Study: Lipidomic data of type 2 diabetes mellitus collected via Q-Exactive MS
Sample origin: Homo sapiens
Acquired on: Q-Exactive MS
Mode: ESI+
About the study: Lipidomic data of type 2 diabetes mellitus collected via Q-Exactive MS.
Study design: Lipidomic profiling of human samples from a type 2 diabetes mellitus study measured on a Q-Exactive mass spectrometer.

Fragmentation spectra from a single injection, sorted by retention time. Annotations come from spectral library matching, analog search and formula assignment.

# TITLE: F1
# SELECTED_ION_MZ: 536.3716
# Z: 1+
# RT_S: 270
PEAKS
59.0611; 5 / 60.0816; 11 C3H10N+ / 81.0704; 5 C6H9+ / 86.0970; 30 C5H12N+ / 93.0702; 6 C7H9+ / 95.0860; 11 C7H11+ / 104.1074; 86 C5H14NO+ / 125.0000; 13 C2H6O4P+ / 184.0732; 100 C5H15NO4P+ / 223.1690; 9 C14H23O2+
299.0617; 7 / 501.3938; 7 / 518.3625; 6 C27H53NO6P+ (H2O lost) / 536.3707; 50 C27H55NO7P+ precursor
Fragments are those of a lysophosphatidylcholine. Mass fits LPC 19:1, C27H54NO7P, as [M+H]+.

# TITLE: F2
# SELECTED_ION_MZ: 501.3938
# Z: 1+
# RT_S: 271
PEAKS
59.0610; 8 / 67.0549; 28 C5H7+ / 69.0706; 16 C5H9+ / 71.0862; 10 C5H11+ / 81.0705; 37 C6H9+ / 93.0703; 10 C7H9+ / 95.0860; 100 C7H11+ / 97.1019; 9 C7H13+ / 107.0859; 20 C8H11+ / 109.1016; 39 C8H13+
119.0860; 18 C9H11+ / 121.1016; 22 C9H13+ / 465.3717; 20 / 483.3805; 22
C32H53O4+ fits the precursor and fragments; [M+H]+ of C32H52O4. Structure not assigned.

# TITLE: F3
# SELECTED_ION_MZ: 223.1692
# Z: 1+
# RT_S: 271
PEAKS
58.0659; 30 / 79.0548; 30 C6H7+ (C8H16O2 lost) / 81.0706; 23 C6H9+ (C8H14O2 lost) / 93.0704; 100 C7H9+ (C7H14O2 lost) / 95.0860; 21 C7H11+ (C7H12O2 lost) / 107.0859; 48 C8H11+ (C6H12O2 lost) / 121.0649; 25 C8H9O+ (C6H14O lost) / 121.1017; 23 C9H13+ (C5H10O2 lost) / 135.0804; 23 C9H11O+ (C5H12O lost) / 149.0961; 19 C10H13O+ (C4H10O lost)
163.1480; 55 C12H19+ (C2H4O2 lost) / 165.0542; 39 / 205.1591; 20 C14H21O+ (H2O lost) / 223.1685; 27 C14H23O2+ precursor
The ion is C14H23O2+. Confidence 1.00.

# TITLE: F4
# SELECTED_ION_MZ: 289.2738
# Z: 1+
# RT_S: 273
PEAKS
57.0707; 89 C4H9+ / 69.0705; 8 C5H9+ / 71.0863; 100 C5H11+ / 85.0651; 6 C5H9O+ / 85.1018; 78 C6H13+ / 89.0602; 69 / 90.9769; 25 / 92.0219; 13 / 107.0707; 71 C4H11O3+ (C13H26 lost) / 122.9600; 7
149.0594; 12 / 170.1869; 7 / 267.0591; 24 / 272.1934; 7
Likely formula C17H36O3 ([M+H]+, ion C17H37O3+). Class: Organooxygen compounds. Confidence 0.97.
Chance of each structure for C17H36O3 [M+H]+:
  2-(2-tridecoxyethoxy)ethanol, CCCCCCCCCCCCCOCCOCCO, p=0.27
  something else, p=0.73

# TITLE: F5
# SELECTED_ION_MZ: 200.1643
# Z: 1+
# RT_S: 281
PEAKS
67.0549; 48 C5H7+ (C6H15NO2 lost) / 69.0706; 44 C5H9+ (C6H13NO2 lost) / 71.0497; 20 C4H7O+ (C7H15NO lost) / 74.0971; 78 C4H12N+ (C7H10O2 lost) / 81.0705; 100 C6H9+ (C5H13NO2 lost) / 85.0653; 50 C5H9O+ (C6H13NO lost) / 95.0860; 95 C7H11+ (C4H11NO2 lost) / 98.9758; 31 / 100.0761; 23 C5H10NO+ (C6H12O lost) / 116.9860; 17
147.1166; 40 C11H15+ (2 H2O + NH3 lost) / 165.1273; 34 C11H17O+ (H2O + NH3 lost) / 182.1543; 15 C11H20NO+ (H2O lost) / 183.1372; 18
The ion is C11H22NO2+. Confidence 0.99.

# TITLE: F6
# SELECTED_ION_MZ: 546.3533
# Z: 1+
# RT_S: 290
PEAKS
57.0708; 12 C4H9+ / 71.0863; 13 C5H11+ / 81.0706; 7 C6H9+ / 85.1018; 7 C6H13+ / 86.0970; 40 C5H12N+ / 95.0859; 8 C7H11+ / 104.1075; 32 C5H14NO+ / 116.9683; 4 / 146.9818; 94 C2H5NaO4P+ / 195.0362; 7
341.3051; 39 C21H41O3+ / 487.2796; 45 C23H45NaO7P+ (C3H9N lost) / 488.2822; 5 / 546.3536; 100 C26H54NNaO7P+ precursor
The ion is C26H54NNaO7P+. Class: Glycerophospholipids. Confidence 1.00.

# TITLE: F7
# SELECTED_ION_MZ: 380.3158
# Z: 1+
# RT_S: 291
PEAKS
67.0550; 12 C5H7+ / 72.0815; 100 C4H10N+ / 81.0706; 15 C6H9+ / 83.0861; 4 C6H11+ / 93.0704; 4 C7H9+ / 95.0858; 13 C7H11+ / 109.1014; 8 C8H13+ / 118.0865; 72 C5H12NO2+ / 121.1011; 4 / 123.1171; 4
195.0356; 4 / 264.2679; 21 / 334.3102; 4 / 338.3410; 38
Likely formula C23H41NO3 ([M+H]+, ion C23H42NO3+). Class: Carboxylic acids and derivatives. Confidence 0.94.

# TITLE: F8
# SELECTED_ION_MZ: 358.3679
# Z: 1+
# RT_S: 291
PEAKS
57.0707; 3 C4H9+ / 60.0452; 4 / 70.0658; 5 / 71.0862; 3 C5H11+ / 81.0702; 1 C6H9+ / 85.1018; 1 C6H13+ / 88.0762; 10 / 95.0860; 1 C7H11+ / 102.0554; 3 / 102.0919; 3
106.0866; 6 / 120.0656; 7 / 340.3574; 6 C22H46NO+ (H2O lost) / 358.3676; 100 C22H48NO2+ precursor
The ion is C22H48NO2+. Confidence 1.00.

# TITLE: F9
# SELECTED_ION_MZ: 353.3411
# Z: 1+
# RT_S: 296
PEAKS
59.0500; 20 C3H7O+ / 69.0706; 76 C5H9+ / 81.0705; 29 C6H9+ / 83.0861; 49 C6H11+ / 95.0860; 46 C7H11+ / 97.1017; 43 C7H13+ / 103.0757; 100 C5H11O2+ / 109.1015; 63 C8H13+ / 111.1171; 29 C8H15+ / 123.1168; 36 C9H15+
137.1322; 18 C10H17+ / 151.1482; 25 C11H19+ / 325.1532; 19 / 353.3420; 40 C23H45O2+ precursor
Likely formula C23H44O2 ([M+H]+, ion C23H45O2+). Confidence 0.77.

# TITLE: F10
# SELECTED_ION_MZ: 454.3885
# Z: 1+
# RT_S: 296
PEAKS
60.0816; 12 C3H10N+ / 69.0705; 3 / 85.0290; 100 C4H5O2+ / 92.0214; 4 / 95.0860; 3 / 144.1019; 3 / 413.2655; 3 / 454.3890; 69 C27H52NO4+ precursor
Level 3: CAR 20:1 | C27H51NO4 | [M+H]+.

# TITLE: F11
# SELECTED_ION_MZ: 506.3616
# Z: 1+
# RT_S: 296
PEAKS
71.0736; 7 / 71.0862; 6 C5H11+ / 85.1019; 4 C6H13+ / 86.0969; 71 C5H12N+ / 95.0859; 4 C7H11+ / 124.9999; 18 C2H6O4P+ / 163.0153; 23 C5H8O4P+ / 184.0733; 7 C5H15NO4P+ / 447.2878; 9 C23H44O6P+ (C3H9N lost) / 506.3602; 100 C26H53NO6P+ precursor
The ion is C26H53NO6P+. Class: Glycerophospholipids. Confidence 1.00.

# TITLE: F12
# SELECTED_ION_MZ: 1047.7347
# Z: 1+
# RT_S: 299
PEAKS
86.0970; 23 C5H12N+ / 104.1074; 79 C5H14NO+ / 124.9999; 11 C2H6O4P+ / 184.0732; 100 C5H15NO4P+ / 506.3603; 7 / 524.3711; 41 / 525.3745; 4 / 1047.7344; 43 C52H109N2O14P2+ precursor
The ion is C52H109N2O14P2+. Class: Glycerophospholipids. Confidence 0.99.

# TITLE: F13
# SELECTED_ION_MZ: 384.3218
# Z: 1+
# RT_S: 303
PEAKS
104.0710; 55 C4H10NO2+ / 128.0819; 7 C5H10N3O+ / 146.0923; 100 C5H12N3O2+ / 256.2632; 3 / 384.3218; 66 C21H42N3O3+ precursor
Likely formula C21H41N3O3 ([M+H]+, ion C21H42N3O3+). Class: Carboxylic acids and derivatives. Confidence 0.91.
Chance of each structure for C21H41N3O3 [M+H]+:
  CCCCCCCCCCCCCCCC(=O)NC(=N)N(C)CC(=O)OC (in silico), p=0.15
  something else, p=0.85

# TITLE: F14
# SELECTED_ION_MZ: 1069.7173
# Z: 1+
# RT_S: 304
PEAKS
86.0970; 16 C5H12N+ / 104.1074; 100 C5H14NO+ / 146.9816; 17 C2H5NaO4P+ / 341.3046; 8 / 487.2794; 65 / 488.2820; 7 / 546.3528; 49 / 547.3577; 5 / 1069.7157; 47 C52H108N2NaO14P2+ precursor
The ion is C52H108N2NaO14P2+. Class: Glycerophospholipids. Confidence 0.99.

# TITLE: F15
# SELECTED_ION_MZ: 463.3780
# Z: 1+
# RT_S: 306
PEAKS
67.0549; 39 C5H7+ / 69.0706; 39 C5H9+ / 79.0548; 22 C6H7+ / 81.0705; 53 C6H9+ / 93.0705; 39 C7H9+ / 95.0861; 44 C7H11+ / 105.0704; 36 C8H9+ / 107.0858; 49 C8H11+ / 119.0858; 57 C9H11+ / 133.1010; 35 C10H13+
175.1480; 45 C13H19+ / 389.3411; 46 / 413.3409; 61 / 431.3534; 100 C28H47O3+ (CH4O lost)
The ion is C29H51O4+. Confidence 0.97.

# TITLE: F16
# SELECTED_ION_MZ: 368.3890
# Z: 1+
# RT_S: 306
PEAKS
57.0706; 3 C4H9+ / 67.0550; 2 C5H7+ / 69.0705; 2 C5H9+ / 71.0863; 3 C5H11+ / 85.0655; 16 C5H9O+ / 92.0195; 2 / 95.0860; 3 C7H11+ / 109.1011; 2 C8H13+ / 133.1016; 2 / 156.1380; 2 C9H18NO+
193.0213; 2 / 195.0359; 3 / 310.3452; 2 / 368.3882; 100 C24H50NO+ precursor
The ion is C24H50NO+. Confidence 0.99.

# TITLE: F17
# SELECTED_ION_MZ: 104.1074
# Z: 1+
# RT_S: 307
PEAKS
53.0030; 1 / 58.0659; 3 C3H8N+ (C2H6O lost) / 60.0453; 1 C2H6NO+ (C3H8 lost) / 60.0816; 14 C3H10N+ (C2H4O lost) / 61.0292; 14 / 62.9297; 1 / 63.0113; 1 / 79.0548; 1 / 86.0609; 1 / 104.1074; 100 C5H14NO+ precursor
The ion is C5H14NO+. May be an in-source fragment. Confidence 0.98.

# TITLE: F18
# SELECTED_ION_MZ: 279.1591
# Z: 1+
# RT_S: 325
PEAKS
57.0707; 12 C4H9+ / 67.0550; 10 C5H7+ / 71.0863; 4 / 81.0705; 13 C6H9+ (C10H14O4 lost) / 95.0860; 13 C7H11+ (C9H12O4 lost) / 109.1016; 4 C8H13+ (C8H10O4 lost) / 149.0233; 100 C8H5O3+ (C8H18O lost) / 167.0341; 3 C8H7O4+ (C8H16 lost) / 167.0523; 6 / 223.1150; 13
Tentative: Dibutyl phthalate (C16H22O4, [M+H]+), CCCCOC(=O)c1ccccc1C(=O)OCCCC, or a close isomer. The spectrum does not separate it from Diisobutyl phthalate (CC(C)COC(=O)c1ccccc1C(=O)OCC(C)C). Compound class: Benzenoids / Benzene and substituted derivatives.

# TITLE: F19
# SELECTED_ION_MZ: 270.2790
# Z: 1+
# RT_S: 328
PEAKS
57.0707; 15 C4H9+ / 69.0705; 5 C5H9+ / 71.0863; 14 C5H11+ (C12H25NO lost) / 76.0764; 29 C3H10NO+ (C14H26 lost) / 81.0704; 6 C6H9+ (C11H27NO lost) / 83.0860; 5 C6H11+ (C11H25NO lost) / 85.1017; 8 C6H13+ (C11H23NO lost) / 95.0858; 9 C7H11+ (C10H25NO lost) / 102.0915; 5 C5H12NO+ (C12H24 lost) / 109.1017; 5 C8H13+ (C9H23NO lost)
175.1479; 5 / 226.2523; 9 / 227.2563; 3 / 270.2791; 100 C17H36NO+ precursor
The ion is C17H36NO+. Confidence 0.94.

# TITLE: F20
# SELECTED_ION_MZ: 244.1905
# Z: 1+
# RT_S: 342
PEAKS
55.0551; 23 C4H7+ (C9H19NO3 lost) / 67.0549; 16 C5H7+ (C8H19NO3 lost) / 69.0706; 48 C5H9+ (C8H17NO3 lost) / 81.0705; 55 C6H9+ (C7H17NO3 lost) / 83.0861; 83 C6H11+ (C7H15NO3 lost) / 93.0704; 17 C7H9+ (C6H17NO3 lost) / 95.0860; 36 C7H11+ (C6H15NO3 lost) / 97.1016; 75 C7H13+ (C6H13NO3 lost) / 107.0859; 30 C8H11+ (C5H15NO3 lost) / 111.0808; 14 C7H11O+ (C6H15NO2 lost)
121.1013; 36 C9H13+ (C4H13NO3 lost) / 163.1479; 100 C12H19+ (CH7NO3 lost) / 181.1586; 90 C12H21O+ (CH5NO2 lost) / 244.1908; 19 C13H26NO3+ precursor
Likely formula C13H25NO3 ([M+H]+, ion C13H26NO3+). Class: Fatty Acyls. Confidence 0.92.
Chance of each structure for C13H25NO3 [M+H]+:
  13-amino-13-oxotridecanoic acid, NC(=O)CCCCCCCCCCCC(=O)O (in silico), p=0.13
  something else, p=0.87
